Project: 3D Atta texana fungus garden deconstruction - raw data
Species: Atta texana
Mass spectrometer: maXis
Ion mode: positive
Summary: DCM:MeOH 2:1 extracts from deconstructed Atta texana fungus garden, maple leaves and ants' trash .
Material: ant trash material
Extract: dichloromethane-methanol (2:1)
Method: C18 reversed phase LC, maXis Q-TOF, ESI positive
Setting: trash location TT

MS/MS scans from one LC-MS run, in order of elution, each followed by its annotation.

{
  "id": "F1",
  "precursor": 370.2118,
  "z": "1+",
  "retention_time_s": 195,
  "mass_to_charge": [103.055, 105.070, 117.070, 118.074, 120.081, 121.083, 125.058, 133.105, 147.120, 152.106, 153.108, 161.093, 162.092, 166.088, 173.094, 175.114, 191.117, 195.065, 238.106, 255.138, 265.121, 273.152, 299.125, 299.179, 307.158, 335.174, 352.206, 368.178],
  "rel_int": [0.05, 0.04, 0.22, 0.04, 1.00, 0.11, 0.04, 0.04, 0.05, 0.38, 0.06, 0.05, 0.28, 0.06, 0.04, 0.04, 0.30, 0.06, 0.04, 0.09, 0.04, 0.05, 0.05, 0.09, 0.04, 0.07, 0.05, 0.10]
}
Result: C21H28N3O3+; most likely C21H27N3O3 as [M+H]+. No structure assigned.
Fragment ions: 103.055 C8H7+; 105.070 C8H9+; 117.070 C9H9+; 120.081 C8H10N+; 152.106 C9H14NO+; 161.093 C6H13N2O3+; 162.092 C10H12NO+; 191.117 C11H15N2O+; 255.138 C17H19O2+; 335.174 C21H23N2O2+ (H2O + NH3 lost)

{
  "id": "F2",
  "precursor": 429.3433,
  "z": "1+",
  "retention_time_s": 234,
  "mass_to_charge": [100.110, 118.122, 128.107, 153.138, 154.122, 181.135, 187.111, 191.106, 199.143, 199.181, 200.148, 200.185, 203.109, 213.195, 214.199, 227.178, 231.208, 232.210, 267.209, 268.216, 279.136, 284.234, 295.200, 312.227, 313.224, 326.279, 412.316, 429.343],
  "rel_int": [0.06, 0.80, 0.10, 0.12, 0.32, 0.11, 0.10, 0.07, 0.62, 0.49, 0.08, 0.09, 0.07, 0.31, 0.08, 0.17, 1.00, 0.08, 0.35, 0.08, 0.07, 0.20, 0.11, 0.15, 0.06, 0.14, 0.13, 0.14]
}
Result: C22H45N4O4+; most likely C22H44N4O4 as [M+H]+. No structure assigned.
Fragment ions: 118.122 C6H16NO+; 128.107 C7H14NO+; 153.138 C9H17N2+; 154.122 C9H16NO+; 187.111 C13H15O+; 191.106 C12H15O2+; 199.143 C10H19N2O2+; 199.181 C11H23N2O+; 213.195 C12H25N2O+; 231.208 C12H27N2O2+; 267.209 C20H27+; 284.234 C15H30N3O2+; 312.227 C16H30N3O3+; 313.224 C15H29N4O3+; 326.279 C18H36N3O2+; 412.316 C22H42N3O4+ (NH3 lost); 429.343 C22H45N4O4+ precursor

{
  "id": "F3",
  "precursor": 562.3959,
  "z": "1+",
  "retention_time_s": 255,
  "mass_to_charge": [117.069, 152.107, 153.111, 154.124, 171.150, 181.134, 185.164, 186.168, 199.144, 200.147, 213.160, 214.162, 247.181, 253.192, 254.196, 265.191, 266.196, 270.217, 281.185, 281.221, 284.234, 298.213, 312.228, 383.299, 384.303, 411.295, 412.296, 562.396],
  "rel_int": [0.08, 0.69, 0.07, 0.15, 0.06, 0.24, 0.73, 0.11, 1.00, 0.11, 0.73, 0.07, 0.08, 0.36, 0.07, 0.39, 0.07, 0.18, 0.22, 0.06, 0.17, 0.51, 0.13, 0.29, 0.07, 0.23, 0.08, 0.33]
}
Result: C30H52N5O5+; most likely C30H51N5O5 as [M+H]+. No structure assigned. Class: Carboxylic acids and derivatives.
Fragment ions: 117.069 C9H9+; 152.107 C9H14NO+; 171.150 C9H19N2O+; 181.134 C10H17N2O+; 185.164 C10H21N2O+; 199.144 C10H19N2O2+; 213.160 C11H21N2O2+; 247.181 C15H23N2O+; 253.192 C14H25N2O2+; 265.191 C15H25N2O2+; 270.217 C14H28N3O2+; 281.185 C15H25N2O3+; 284.234 C15H30N3O2+; 298.213 C15H28N3O3+; 312.228 C16H30N3O3+; 411.295 C21H39N4O4+; 562.396 C30H52N5O5+ precursor

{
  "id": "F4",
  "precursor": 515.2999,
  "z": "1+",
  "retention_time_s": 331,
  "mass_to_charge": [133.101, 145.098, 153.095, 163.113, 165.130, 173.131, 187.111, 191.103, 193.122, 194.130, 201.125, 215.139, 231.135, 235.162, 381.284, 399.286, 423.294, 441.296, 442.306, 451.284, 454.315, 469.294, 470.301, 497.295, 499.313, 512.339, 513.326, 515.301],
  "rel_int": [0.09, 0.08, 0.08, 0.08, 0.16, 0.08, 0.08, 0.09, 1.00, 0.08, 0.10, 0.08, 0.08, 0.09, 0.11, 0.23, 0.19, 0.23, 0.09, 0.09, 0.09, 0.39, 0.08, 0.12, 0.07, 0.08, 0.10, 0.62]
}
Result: The ion is C30H43O7+.
Fragment ions: 133.101 C10H13+; 187.111 C13H15O+; 193.122 C12H17O2+; 451.284 C29H39O4+ (CH2O2 + H2O lost); 469.294 C29H41O5+ (CH2O2 lost); 515.301 C30H43O7+ precursor

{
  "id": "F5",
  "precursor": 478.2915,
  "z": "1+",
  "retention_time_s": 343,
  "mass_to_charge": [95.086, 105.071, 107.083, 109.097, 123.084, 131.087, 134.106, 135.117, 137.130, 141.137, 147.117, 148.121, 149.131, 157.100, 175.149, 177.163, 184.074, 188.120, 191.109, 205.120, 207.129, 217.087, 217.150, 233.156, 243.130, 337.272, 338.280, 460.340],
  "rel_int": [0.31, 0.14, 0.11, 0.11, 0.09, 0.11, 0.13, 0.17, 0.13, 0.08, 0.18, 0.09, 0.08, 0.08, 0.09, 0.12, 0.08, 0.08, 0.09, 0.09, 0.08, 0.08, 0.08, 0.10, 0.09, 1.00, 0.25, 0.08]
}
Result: The ion is C23H45NO7P+. Class: Glycerophospholipids.
Fragment ions: 95.086 C7H11+; 135.117 C10H15+; 147.117 C11H15+; 175.149 C13H19+; 177.163 C13H21+; 217.087 C13H13O3+; 337.272 C21H37O3+; 338.280 C17H41NO3P+

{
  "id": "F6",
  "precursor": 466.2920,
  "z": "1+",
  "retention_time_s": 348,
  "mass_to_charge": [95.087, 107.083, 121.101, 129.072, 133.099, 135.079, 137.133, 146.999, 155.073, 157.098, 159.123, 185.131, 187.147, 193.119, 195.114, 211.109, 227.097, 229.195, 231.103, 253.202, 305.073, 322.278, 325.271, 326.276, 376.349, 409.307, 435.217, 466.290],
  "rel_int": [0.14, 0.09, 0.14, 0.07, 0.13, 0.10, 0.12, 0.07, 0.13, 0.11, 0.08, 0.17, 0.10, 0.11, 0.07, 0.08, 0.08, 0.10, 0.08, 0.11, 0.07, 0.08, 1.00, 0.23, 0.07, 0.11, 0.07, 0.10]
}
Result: Level 3: LPE 17:1 | C22H44NO7P | [M+H]+. Double-bond position and branching are not determined.
Fragment ions: 121.101 C9H13+; 137.133 C10H17+; 155.073 C11H9N+•; 185.131 C14H17+; 187.147 C14H19+; 195.114 C8H20O3P+; 211.109 C8H20O4P+; 229.195 C17H25+; 466.290 C22H45NO7P+ precursor

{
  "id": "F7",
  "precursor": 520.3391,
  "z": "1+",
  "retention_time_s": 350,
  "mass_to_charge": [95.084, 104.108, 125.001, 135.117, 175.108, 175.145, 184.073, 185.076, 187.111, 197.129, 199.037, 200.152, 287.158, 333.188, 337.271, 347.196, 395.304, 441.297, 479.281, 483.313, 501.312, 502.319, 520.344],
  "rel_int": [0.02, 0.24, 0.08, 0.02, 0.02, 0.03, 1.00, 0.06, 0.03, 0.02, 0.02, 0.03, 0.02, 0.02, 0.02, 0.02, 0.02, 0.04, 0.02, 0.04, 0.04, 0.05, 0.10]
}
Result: lysophosphatidylcholine; LPC 18:2; C26H50NO7P; [M+H]+. Double-bond position and branching are not determined.
Fragment ions: 104.108 C5H14NO+; 184.073 C5H15NO4P+; 520.344 C26H51NO7P+ precursor

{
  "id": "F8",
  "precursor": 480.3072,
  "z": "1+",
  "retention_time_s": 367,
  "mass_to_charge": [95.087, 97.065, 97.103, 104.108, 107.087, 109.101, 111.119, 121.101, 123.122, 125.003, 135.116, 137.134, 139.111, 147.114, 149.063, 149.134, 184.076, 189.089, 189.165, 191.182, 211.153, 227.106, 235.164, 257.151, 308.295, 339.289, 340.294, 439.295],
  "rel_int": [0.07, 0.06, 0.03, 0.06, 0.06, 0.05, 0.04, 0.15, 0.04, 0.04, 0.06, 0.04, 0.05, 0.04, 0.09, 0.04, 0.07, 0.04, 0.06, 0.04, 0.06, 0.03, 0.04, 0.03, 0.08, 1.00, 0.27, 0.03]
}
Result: The ion is C23H47NO7P+. Class: Glycerophospholipids.
Fragment ions: 97.065 C6H9O+; 104.108 C5H14NO+; 109.101 C8H13+; 121.101 C9H13+; 135.116 C10H15+; 139.111 C9H15O+; 184.076 C12H10NO+; 308.295 C20H38NO+; 339.289 C21H39O3+

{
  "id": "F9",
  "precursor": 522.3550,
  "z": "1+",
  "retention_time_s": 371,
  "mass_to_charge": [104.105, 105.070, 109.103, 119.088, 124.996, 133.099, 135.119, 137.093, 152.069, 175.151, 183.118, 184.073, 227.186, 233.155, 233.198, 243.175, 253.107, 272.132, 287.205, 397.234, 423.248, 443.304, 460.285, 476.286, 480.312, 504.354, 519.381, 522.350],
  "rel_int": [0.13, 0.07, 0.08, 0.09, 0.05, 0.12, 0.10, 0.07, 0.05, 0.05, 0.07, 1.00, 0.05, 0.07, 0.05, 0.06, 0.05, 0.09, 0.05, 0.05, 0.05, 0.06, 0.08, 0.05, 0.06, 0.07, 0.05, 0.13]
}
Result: The ion is C26H53NO7P+. Class: Glycerophospholipids.
Fragment ions: 105.070 C8H9+; 184.073 C5H15NO4P+; 243.175 C17H23O+; 397.234 C18H38O7P+; 423.248 C20H40O7P+ (C6H13N lost); 522.350 C26H53NO7P+ precursor

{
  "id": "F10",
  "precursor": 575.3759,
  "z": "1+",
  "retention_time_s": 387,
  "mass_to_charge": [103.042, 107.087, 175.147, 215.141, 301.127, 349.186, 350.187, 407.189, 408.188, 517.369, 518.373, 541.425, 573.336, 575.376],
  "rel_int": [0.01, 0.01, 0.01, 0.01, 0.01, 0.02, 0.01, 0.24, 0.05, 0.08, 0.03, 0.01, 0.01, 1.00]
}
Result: C28H56NaO10+; most likely C28H56O10 as [M+Na]+. No structure assigned.
Structure candidates for C28H56O10 [M+Na]+, most likely first: CCCCCCCCCCCCOCCOCCOCCOCCOCCOCCOCCOCC(=O)O, p=45%; CCCCCCCCCCCCOC(=O)COCCOCCOCCOCCOCCOCCOCCO (in silico), p=5%; something else, p=50%
Fragment ions: 349.186 C16H29O8+; 407.189 C16H32NaO10+; 517.369 C26H54NaO8+ (C2H2O2 lost); 575.376 C28H56NaO10+ precursor

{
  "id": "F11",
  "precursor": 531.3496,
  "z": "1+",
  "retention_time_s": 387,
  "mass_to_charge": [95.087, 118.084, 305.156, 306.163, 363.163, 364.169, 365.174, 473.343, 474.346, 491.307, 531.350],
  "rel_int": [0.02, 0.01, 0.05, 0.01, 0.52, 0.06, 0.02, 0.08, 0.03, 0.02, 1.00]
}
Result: C26H52NaO9+; most likely C26H52O9 as [M+Na]+. No structure assigned.
Fragment ions: 305.156 C12H26NaO7+; 363.163 C14H28NaO9+; 473.343 C24H50NaO7+ (C2H2O2 lost); 531.350 C26H52NaO9+ precursor

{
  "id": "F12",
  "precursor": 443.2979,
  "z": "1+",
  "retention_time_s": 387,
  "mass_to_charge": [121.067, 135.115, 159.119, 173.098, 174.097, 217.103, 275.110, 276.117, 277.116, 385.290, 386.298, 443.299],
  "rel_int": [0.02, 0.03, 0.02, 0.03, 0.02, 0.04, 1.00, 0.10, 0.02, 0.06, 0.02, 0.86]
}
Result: C22H44NaO7+; most likely C22H44O7 as [M+Na]+. No structure assigned.
Structure candidates for C22H44O7 [M+Na]+, most likely first: 3,6,9,12,15-Pentaoxaheptacosanoicacid, CCCCCCCCCCCCOCCOCCOCCOCCOCC(=O)O, p=30%; CCCCCCCCCCCCOC(=O)COCCOCCOCCOCCO (in silico), p=6%; something else, p=64%
Fragment ions: 275.110 C10H20NaO7+; 385.290 C20H42NaO5+ (C2H2O2 lost); 443.299 C22H44NaO7+ precursor

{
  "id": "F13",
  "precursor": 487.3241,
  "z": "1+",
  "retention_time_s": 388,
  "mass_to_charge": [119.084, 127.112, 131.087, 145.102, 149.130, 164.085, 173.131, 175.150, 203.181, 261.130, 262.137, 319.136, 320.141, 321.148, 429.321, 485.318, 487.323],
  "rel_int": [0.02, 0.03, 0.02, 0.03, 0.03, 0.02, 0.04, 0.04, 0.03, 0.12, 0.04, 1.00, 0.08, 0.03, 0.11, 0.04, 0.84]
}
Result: C24H48NaO8+; most likely C24H48O8 as [M+Na]+. No structure assigned.
Structure candidates for C24H48O8 [M+Na]+, most likely first: 3,6,9,12,15,18-Hexaoxatriacontanoic acid, CCCCCCCCCCCCOCCOCCOCCOCCOCCOCC(=O)O, p=12%; CCCCCCCCCCCCOC(=O)COCCOCCOCCOCCOCCO (in silico), p=5%; something else, p=83%
Fragment ions: 261.130 C10H22NaO6+; 319.136 C12H24NaO8+; 429.321 C24H45O6+ (H3NaO2 lost)

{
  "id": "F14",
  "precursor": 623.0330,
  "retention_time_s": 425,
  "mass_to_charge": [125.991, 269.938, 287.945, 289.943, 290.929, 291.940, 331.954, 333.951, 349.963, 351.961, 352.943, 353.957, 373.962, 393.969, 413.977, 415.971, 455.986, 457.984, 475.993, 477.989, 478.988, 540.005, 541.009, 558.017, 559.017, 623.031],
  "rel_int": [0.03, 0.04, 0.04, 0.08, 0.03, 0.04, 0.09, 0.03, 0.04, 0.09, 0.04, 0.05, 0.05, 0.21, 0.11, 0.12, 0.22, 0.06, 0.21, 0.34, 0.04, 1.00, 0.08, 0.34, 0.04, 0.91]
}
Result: No confident match or formula.

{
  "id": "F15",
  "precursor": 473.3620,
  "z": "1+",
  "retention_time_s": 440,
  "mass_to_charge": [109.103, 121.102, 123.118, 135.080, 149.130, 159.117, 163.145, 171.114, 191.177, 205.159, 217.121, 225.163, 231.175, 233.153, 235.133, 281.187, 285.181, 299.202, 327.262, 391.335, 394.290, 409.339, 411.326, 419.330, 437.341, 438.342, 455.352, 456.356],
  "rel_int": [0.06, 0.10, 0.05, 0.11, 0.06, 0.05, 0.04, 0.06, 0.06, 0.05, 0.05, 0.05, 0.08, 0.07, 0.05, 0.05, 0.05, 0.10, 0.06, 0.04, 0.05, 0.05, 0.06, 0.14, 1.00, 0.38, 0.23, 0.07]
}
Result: C30H49O4+; most likely C30H48O4 as [M+H]+. No structure assigned.
Fragment ions: 121.102 C9H13+; 135.080 C9H11O+; 159.117 C12H15+; 205.159 C14H21O+; 217.121 C14H17O2+; 225.163 C17H21+; 231.175 C16H23O+; 233.153 C15H21O2+; 235.133 C14H19O3+; 391.335 C29H43+ (CH6O4 lost); 411.326 C28H43O2+ (C2H6O2 lost); 419.330 C30H43O+ (3 H2O lost); 437.341 C30H45O2+ (2 H2O lost); 455.352 C30H47O3+ (H2O lost)

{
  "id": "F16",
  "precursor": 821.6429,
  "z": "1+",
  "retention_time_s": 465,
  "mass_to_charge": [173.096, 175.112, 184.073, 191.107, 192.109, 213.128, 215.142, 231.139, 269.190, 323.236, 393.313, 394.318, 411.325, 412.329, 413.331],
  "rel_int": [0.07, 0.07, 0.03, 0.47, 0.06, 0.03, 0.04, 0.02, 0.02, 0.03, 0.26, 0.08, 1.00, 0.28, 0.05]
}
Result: The ion is C56H85O4+. Class: Steroids and steroid derivatives.
Fragment ions: 173.096 C12H13O+; 175.112 C12H15O+; 191.107 C12H15O2+; 215.142 C15H19O+; 393.313 C28H41O+; 411.325 C28H43O2+

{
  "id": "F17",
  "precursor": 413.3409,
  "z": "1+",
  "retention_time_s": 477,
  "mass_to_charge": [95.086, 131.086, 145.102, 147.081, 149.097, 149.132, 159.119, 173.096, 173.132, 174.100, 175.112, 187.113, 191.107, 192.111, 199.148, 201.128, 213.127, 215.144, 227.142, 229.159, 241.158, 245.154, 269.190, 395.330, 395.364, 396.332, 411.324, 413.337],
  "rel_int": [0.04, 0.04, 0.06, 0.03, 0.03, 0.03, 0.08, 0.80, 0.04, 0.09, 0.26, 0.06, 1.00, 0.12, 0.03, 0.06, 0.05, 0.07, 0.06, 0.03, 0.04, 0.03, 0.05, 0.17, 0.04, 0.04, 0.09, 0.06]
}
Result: C28H45O2+; most likely C28H44O2 as [M+H]+. No structure assigned. Class: Steroids and steroid derivatives.
Structure candidates for C28H44O2 [M+H]+, most likely first: CC(C)C(C)CCC(C)C1CCC2C3=C(CCC21C)C1(C)CCC(O)CC1=CC3=O (in silico), p=20%; something else, p=80%
Fragment ions: 95.086 C7H11+; 145.102 C11H13+; 173.096 C12H13O+; 175.112 C12H15O+; 187.113 C13H15O+; 191.107 C12H15O2+; 201.128 C14H17O+; 213.127 C15H17O+; 215.144 C15H19O+; 227.142 C16H19O+; 241.158 C17H21O+; 269.190 C19H25O+; 395.330 C28H43O+ (H2O lost); 413.337 C28H45O2+ precursor

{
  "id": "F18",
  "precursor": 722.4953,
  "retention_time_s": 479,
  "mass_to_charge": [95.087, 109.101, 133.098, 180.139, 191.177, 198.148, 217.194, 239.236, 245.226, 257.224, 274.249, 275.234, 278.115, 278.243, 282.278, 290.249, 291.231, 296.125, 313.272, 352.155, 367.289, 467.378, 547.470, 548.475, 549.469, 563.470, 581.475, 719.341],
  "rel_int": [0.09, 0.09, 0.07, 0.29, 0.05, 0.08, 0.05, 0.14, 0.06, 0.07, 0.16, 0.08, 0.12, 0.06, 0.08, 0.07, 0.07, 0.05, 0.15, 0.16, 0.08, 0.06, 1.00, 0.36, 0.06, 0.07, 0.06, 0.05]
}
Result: Unknown.

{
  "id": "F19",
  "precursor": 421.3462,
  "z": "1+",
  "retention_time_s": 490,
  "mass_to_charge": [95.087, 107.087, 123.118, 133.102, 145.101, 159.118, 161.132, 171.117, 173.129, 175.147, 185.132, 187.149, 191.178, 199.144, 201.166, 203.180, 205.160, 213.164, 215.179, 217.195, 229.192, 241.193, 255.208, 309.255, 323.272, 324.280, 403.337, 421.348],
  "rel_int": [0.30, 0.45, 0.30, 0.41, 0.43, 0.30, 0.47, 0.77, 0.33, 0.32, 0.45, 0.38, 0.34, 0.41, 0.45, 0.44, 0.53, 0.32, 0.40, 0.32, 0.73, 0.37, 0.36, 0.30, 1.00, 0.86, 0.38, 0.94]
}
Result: The ion is C30H45O+.
Fragment ions: 123.118 C9H15+; 133.102 C10H13+; 145.101 C11H13+; 161.132 C12H17+; 171.117 C13H15+; 175.147 C13H19+; 185.132 C14H17+; 187.149 C14H19+; 191.178 C14H23+; 213.164 C16H21+; 215.179 C16H23+; 217.195 C16H25+; 323.272 C24H35+ (C6H10O lost); 324.280 C24H36+•; 403.337 C30H43+ (H2O lost); 421.348 C30H45O+ precursor

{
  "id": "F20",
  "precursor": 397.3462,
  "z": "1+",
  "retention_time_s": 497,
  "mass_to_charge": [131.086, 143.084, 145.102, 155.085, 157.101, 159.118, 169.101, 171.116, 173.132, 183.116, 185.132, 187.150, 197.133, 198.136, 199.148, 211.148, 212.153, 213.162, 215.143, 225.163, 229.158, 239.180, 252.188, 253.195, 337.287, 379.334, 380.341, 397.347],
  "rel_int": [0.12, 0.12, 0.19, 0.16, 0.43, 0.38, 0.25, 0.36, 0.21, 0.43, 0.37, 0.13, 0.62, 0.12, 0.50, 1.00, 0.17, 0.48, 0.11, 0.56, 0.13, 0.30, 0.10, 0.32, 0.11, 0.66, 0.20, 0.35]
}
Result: The ion is C28H45O+. Class: Steroids and steroid derivatives.
Fragment ions: 131.086 C10H11+; 145.102 C11H13+; 155.085 C12H11+; 157.101 C12H13+; 169.101 C13H13+; 171.116 C13H15+; 173.132 C13H17+; 183.116 C14H15+; 185.132 C14H17+; 197.133 C15H17+; 199.148 C15H19+; 211.148 C16H19+; 215.143 C15H19O+; 225.163 C17H21+; 229.158 C16H21O+; 239.180 C18H23+; 252.188 C19H24+•; 253.195 C19H25+; 337.287 C25H37+ (C3H8O lost); 379.334 C28H43+ (H2O lost); 397.347 C28H45O+ precursor

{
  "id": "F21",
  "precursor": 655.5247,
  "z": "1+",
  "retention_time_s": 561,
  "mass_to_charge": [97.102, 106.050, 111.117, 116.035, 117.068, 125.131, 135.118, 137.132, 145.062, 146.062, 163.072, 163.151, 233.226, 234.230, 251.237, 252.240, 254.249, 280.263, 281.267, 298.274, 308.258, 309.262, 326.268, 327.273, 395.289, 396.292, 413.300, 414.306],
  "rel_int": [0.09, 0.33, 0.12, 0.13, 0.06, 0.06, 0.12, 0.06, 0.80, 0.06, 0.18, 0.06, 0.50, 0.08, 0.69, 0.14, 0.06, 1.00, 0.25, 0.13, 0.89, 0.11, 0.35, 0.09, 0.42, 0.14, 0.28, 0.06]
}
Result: C37H71N2O7+; most likely C37H70N2O7 as [M+H]+. No structure assigned. Class: Carboxylic acids and derivatives.
Structure candidates for C37H70N2O7 [M+H]+, most likely first: CC(C)CCCCCCCCCCCC(=O)OC(CCCCCCCCCCCC(C)C)CC(=O)NCC(=O)NC(CO)C(=O)O, p=49%; NAGlySer 15:0/17:0, CCCCCCCCCCCCCCC(=O)OC(CCCCCCCC)CCCCCCCC(=O)NCC(=O)NC(CO)C(=O)O, p=5%; something else, p=46%
Fragment ions: 106.050 C3H8NO3+; 111.117 C8H15+; 135.118 C10H15+; 137.132 C10H17+; 163.072 C5H11N2O4+; 233.226 C17H29+; 251.237 C17H31O+; 254.249 C16H32NO+; 280.263 C18H34NO+; 298.274 C18H36NO2+; 308.258 C19H34NO2+; 326.268 C19H36NO3+; 395.289 C22H39N2O4+; 413.300 C22H41N2O5+

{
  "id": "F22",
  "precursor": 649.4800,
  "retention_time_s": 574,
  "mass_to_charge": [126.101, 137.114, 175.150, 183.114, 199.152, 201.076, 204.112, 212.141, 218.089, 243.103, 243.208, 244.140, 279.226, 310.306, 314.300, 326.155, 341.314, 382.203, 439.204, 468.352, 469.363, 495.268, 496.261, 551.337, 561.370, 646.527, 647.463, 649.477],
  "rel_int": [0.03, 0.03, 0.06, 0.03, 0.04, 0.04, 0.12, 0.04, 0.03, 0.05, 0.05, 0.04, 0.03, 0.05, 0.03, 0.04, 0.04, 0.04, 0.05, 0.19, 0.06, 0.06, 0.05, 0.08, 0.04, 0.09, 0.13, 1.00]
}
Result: Unassigned.

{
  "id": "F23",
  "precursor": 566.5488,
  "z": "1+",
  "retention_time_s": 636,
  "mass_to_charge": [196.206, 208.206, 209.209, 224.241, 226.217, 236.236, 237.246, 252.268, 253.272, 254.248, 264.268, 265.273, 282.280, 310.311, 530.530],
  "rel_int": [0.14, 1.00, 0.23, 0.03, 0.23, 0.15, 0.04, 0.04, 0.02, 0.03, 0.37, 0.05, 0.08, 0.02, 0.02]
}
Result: Level 3: Cer 36:1;O2 | C36H71NO3 | [M+H]+. Only the total of carbons and double bonds is known.
Fragment ions: 196.206 C13H26N+; 208.206 C14H26N+; 226.217 C14H28NO+; 236.236 C16H30N+; 252.268 C17H34N+; 264.268 C18H34N+; 282.280 C18H36NO+

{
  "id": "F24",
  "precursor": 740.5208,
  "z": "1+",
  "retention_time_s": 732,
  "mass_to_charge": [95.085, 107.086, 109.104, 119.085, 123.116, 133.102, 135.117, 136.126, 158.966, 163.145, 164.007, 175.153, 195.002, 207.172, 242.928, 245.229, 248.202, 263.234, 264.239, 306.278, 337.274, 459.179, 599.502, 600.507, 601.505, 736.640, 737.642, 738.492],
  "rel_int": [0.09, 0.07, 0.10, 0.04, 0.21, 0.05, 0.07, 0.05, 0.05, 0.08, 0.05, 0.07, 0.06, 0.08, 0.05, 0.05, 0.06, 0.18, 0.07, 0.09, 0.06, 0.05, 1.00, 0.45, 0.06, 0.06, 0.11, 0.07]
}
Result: Level 3: PE 36:4 | C41H74NO8P | [M+H]+. Sum composition; the individual chains are not resolved.
Fragment ions: 95.085 C7H11+; 107.086 C8H11+; 119.085 C9H11+; 135.117 C10H15+; 306.278 C20H36NO+; 337.274 C21H37O3+; 599.502 C39H67O4+

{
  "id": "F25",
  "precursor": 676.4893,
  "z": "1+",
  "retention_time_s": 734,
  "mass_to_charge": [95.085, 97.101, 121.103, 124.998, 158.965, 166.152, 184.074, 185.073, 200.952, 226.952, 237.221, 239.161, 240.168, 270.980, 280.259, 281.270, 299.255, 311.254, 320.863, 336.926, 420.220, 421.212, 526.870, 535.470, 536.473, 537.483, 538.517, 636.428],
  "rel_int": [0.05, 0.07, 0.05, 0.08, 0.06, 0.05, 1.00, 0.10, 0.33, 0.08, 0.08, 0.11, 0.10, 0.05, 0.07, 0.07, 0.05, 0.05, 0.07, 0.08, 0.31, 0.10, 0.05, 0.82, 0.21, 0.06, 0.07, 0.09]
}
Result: The ion is C36H71NO8P+.
Fragment ions: 95.085 C7H11+; 97.101 C7H13+; 184.074 C5H15NO4P+; 237.221 C16H29O+; 535.470 C34H63O4+; 538.517 C34H68NO3+
